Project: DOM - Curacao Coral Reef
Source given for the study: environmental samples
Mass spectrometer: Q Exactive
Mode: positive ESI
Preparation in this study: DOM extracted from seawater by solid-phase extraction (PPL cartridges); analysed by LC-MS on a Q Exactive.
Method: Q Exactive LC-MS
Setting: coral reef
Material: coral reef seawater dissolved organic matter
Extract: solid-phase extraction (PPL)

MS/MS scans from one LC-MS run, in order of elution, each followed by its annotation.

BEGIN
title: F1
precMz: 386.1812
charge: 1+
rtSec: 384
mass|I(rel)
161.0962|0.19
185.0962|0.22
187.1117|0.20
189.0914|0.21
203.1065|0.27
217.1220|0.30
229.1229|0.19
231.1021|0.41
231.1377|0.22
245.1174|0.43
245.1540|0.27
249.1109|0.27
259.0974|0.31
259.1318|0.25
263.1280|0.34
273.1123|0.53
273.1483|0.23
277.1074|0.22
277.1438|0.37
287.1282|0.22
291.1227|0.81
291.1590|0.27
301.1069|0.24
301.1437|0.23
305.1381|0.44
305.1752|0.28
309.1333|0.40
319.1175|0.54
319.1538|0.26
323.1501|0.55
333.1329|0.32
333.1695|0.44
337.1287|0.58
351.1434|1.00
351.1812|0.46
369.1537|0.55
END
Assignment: Ion C18H28NO8+, likely [M+NH4]+ of C18H24O8; structure open. Confidence 0.99.

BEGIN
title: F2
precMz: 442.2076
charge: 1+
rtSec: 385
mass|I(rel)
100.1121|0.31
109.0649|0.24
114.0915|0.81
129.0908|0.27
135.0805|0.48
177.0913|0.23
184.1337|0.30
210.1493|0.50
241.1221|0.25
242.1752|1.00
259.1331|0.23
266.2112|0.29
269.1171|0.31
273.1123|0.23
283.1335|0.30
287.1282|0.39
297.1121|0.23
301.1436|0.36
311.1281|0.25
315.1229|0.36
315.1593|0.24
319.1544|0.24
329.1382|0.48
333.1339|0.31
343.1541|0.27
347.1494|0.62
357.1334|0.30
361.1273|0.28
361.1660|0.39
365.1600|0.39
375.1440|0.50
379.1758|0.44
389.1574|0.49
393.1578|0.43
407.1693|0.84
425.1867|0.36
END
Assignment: The ion is C21H32NO9+. Confidence 0.99.

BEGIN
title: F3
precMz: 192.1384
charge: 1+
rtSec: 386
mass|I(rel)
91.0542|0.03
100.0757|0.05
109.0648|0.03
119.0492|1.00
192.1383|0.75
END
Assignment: The ion is C12H18NO+. Class: Benzene and substituted derivatives. Confidence 1.00.
